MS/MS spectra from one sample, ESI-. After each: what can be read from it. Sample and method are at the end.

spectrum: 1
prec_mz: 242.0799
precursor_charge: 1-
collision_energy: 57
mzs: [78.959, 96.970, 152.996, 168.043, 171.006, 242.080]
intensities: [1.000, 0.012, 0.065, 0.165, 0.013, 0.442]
annotation: ["O3P-", null, "C3H6O5P-", "C4H11NO4P-", null, "precursor"]
ID: Composition C7H17NO6P-; not identified further. RT 8.6 min.

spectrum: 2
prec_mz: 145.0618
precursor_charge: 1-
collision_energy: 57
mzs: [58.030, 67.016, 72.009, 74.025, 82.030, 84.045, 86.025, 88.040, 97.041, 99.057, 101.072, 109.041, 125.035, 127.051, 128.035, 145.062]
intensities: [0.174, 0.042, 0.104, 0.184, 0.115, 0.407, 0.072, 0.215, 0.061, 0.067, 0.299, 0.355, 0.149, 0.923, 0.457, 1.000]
annotation: ["C2H4NO-", null, "C2H2NO2-", "C2H4NO2-", null, "C4H6NO-", null, null, null, null, "C4H9N2O-", "C5H5N2O-", null, "C5H7N2O2-", "C5H6NO3-", "precursor"]
ID: Level 2: Glutamine | C5H10N2O3 | [M-H]- | N=C(O)CCC(N)C(=O)O Alternative with the same formula: Ala-gly (CC(N)C(=O)NCC(=O)O). RT 8.6 min.

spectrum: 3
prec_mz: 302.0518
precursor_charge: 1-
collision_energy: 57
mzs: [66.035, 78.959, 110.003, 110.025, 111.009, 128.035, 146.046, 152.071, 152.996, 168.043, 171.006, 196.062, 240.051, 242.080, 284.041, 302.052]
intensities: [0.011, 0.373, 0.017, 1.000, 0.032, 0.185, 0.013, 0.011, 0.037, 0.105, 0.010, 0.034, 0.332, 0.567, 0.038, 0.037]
annotation: [null, null, null, "C5H4NO2-", null, "C5H6NO3-", null, null, null, "C8H8O4-•", null, null, "C10H10NO6-", null, null, "precursor"]
ID: C11H12NO9-; most likely C11H13NO9 as [M-H]-. No structure assigned. RT 8.6 min.
Possible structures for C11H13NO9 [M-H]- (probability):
  O=C(O)CCC(C(=O)O)N1C(=O)CC(O)(CC(=O)O)C1=O, p=0.12
  O=C(O)C=C(CC(=O)NC(CCC(=O)O)C(=O)O)C(=O)O (in silico), p=0.11
  not listed, p=0.77

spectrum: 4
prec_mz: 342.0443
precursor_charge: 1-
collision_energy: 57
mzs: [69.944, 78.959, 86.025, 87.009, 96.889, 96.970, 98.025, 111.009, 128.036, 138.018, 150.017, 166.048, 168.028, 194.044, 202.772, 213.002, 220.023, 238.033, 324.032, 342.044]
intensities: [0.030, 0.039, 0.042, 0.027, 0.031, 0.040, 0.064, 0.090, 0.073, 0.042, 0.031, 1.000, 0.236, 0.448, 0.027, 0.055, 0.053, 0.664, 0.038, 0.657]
annotation: [null, null, "C3H4NO2-", null, null, null, "C4H4NO2-", "C5H3O3-", "C5H6NO3-", "C4H5NNaO3-", null, "C6H9NNaO3-", "C5H7NNaO4-", "C7H9NNaO4-", null, "C6H6NaO7-", "C8H7NNaO5-", "C8H9NNaO6-", null, "precursor"]
ID: C11H13NNaO10-; most likely C11H15NO10 as [M+Na-2H]-. No structure assigned. Another ion of the same compound would help confirm this. RT 8.6 min.

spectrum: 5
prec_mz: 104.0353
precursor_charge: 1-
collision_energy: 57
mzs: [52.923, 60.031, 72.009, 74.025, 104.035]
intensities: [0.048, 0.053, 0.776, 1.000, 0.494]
annotation: [null, null, "C2H2NO2-", "C2H4NO2-", "precursor"]
ID: C3H6NO3-; most likely C3H7NO3 as [M-H]-. No structure assigned. RT 8.6 min.
Possible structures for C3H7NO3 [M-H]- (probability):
  SERINE, NC(CO)C(=O)O, p=0.44
  2,3-dihydroxypropanamide, NC(=O)C(O)CO, p=0.12
  N,2-dihydroxy-N-methylacetamide, CN(O)C(=O)CO (in silico), p=0.03
  not listed, p=0.41

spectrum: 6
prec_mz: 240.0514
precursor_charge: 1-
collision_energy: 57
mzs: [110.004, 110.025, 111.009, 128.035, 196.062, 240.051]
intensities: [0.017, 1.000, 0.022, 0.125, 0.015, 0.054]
annotation: [null, "C5H4NO2-", null, "C5H6NO3-", null, "precursor"]
ID: Level 4: C10H10NO6-. Possibly an in-source product of scan 3. RT 8.6 min.

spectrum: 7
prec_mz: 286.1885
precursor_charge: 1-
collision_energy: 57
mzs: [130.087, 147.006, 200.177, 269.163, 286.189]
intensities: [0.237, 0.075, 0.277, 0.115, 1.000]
annotation: ["C6H12NO2-", null, "C10H22N3O-", "C12H21N4O3-", "precursor"]
ID: C12H24N5O3-; most likely C12H25N5O3 as [M-H]-. No structure assigned. Class: Carboxylic acids and derivatives. RT 8.7 min.
Possible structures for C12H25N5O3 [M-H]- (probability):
  Arginylleucine, CC(C)CC(NC(=O)C(N)CCCNC(=N)N)C(=O)O, p=0.28
  CCC(C)C(NC(=O)C(N)CCCN=C(N)N)C(=O)O, p=0.14
  not listed, p=0.58

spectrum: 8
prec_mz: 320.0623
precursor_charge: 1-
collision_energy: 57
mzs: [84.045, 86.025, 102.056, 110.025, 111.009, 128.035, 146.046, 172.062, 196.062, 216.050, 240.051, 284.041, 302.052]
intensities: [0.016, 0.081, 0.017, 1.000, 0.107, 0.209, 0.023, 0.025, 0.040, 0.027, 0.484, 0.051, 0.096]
annotation: [null, "C3H4NO2-", null, "C5H4NO2-", "C5H3O3-", "C5H6NO3-", null, null, null, null, "C10H10NO6-", "C11H10NO8-", "C11H12NO9-"]
ID: Composition C11H14NO10-; not identified further. RT 8.7 min.

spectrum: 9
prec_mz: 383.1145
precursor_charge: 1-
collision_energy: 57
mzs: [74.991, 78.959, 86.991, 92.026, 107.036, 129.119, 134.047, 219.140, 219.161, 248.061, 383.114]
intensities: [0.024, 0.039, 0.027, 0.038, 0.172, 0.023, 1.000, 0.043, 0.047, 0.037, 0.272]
annotation: ["C2H3OS-", null, "C3H3OS-", "C4H2N3-", "C4H3N4-", null, "C5H4N5- deprotonated adenine", null, null, null, "precursor"]
ID: S-adenosylhomocysteine, C14H20N6O5S, [M-H]-, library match (level 2). SMILES Nc1ncnc2c1ncn2C1OC(CSCCC(N)C(=O)O)C(O)C1O. RT 8.7 min.

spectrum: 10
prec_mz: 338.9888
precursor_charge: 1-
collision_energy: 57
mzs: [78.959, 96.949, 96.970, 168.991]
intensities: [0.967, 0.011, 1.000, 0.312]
annotation: ["O3P-", null, "H2O4P-", "C3H6O6P-"]
ID: Composition C6H13O12P2-; not identified further. RT 8.7 min.

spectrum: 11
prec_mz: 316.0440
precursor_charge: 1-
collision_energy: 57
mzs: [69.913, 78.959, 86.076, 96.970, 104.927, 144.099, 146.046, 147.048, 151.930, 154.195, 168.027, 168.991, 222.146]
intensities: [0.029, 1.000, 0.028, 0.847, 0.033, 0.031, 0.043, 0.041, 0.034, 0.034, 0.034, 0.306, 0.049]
annotation: [null, "O3P-", null, "H2O4P-", null, null, "C5H8NO4-", null, null, null, null, "C3H6O6P-", null]
ID: C8H15NO10P-; most likely C8H16NO10P as [M-H]-. No structure assigned. RT 8.7 min.

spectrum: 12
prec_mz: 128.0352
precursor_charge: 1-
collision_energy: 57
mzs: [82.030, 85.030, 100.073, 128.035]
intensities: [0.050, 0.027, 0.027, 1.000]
annotation: ["C4H4NO-", "C4H5O2-", null, "precursor"]
ID: Composition C5H6NO3-; not identified further. RT 8.7 min.

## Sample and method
Organism or sample type: Homo sapiens
Acquired on: Thermo Q Exactive HF hybrid Orbitrap
Study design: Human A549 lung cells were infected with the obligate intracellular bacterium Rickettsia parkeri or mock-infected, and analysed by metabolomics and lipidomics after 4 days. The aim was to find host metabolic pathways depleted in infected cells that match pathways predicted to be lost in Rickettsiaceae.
Sample metadata: material: A549 cells; treatment: mock infection (DMEM only); time: 4 days; strain: A549; genotype: Human
Title: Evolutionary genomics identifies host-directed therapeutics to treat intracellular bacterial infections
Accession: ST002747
